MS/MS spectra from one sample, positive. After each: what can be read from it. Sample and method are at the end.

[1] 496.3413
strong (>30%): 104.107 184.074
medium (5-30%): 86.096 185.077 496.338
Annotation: LPC 16:0, C24H50NO7P, [M+H]+; lysophosphatidylcholine by its class-specific fragments. Eluted at 767 s.
Assigned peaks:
496.338 C24H51NO7P+ (precursor)
104.107 C5H14NO+
86.096 C5H12N+

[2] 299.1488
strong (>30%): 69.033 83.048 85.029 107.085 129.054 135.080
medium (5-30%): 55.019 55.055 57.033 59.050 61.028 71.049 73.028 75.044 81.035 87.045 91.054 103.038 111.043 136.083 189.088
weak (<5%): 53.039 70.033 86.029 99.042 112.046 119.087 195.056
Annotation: Likely formula C15H22O6 ([M+H]+, ion C15H23O6+). Eluted at 614 s.
Assigned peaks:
135.080 C9H11O+
129.054 C6H9O3+
111.043 C6H7O2+
107.085 C8H11+
91.054 C7H7+
87.045 C4H7O2+
85.029 C4H5O2+
83.048 C5H7O+
75.044 C3H7O2+
73.028 C3H5O2+
71.049 C4H7O+
69.033 C4H5O+
61.028 C2H5O2+
59.050 C3H7O+
57.033 C3H5O+
55.055 C4H7+
55.019 C3H3O+
53.039 C4H5+
Structure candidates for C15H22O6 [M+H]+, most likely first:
Cc1ccc(C2OCC(O)C(C(O)C(O)CO)O2)cc1C 0.14
Cc1ccc(C2OC(CO)C(O)C(C(O)CO)O2)cc1C 0.11
Cc1ccc(C2OCC(O)C(C(O)C(O)CO)O2)c(C)c1 0.05
other 0.70

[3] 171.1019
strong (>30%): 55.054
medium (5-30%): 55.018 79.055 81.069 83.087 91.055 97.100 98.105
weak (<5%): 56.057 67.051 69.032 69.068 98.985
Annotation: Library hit: Azelaic acid; C9H16O4; [M+H-H2O]+; C(CCCCC(=O)O)CCC(=O)O. In shorthand, FA 9:1;O2. Compound class: Lipids and lipid-like molecules / Fatty Acyls. Eluted at 635 s.
Assigned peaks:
81.069 C6H9+ loss of C3H6O3
55.054 C4H7+
55.018 C3H3O+

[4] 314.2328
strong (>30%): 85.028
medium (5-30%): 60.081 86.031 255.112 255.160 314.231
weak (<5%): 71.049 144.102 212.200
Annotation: acylcarnitine; CAR 10:1; C17H31NO4; [M+H]+. Eluted at 779 s.
Assigned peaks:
314.231 C17H32NO4+ (precursor)
255.160 C14H23O4+ loss of C3H9N
212.200 C13H26NO+
144.102 C7H14NO2+
85.028 C4H5O2+
60.081 C3H10N+

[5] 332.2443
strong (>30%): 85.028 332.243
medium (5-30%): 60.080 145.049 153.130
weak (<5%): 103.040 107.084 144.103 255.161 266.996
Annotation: CAR 10:0;O, C17H33NO5, [M+H]+; acylcarnitine by its class-specific fragments. Eluted at 710 s.
Assigned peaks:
332.243 C17H34NO5+ (precursor)
145.049 C6H9O4+
85.028 C4H5O2+
60.080 C3H10N+

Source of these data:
Sample origin: Homo sapiens
Acquired on: 6545 Q-TOF LC/MS
Treatment: DRB18
Material: lung cancer cell lysate
Dose: 10 uM
Strain: A549
Time: 48 hours
Dataset: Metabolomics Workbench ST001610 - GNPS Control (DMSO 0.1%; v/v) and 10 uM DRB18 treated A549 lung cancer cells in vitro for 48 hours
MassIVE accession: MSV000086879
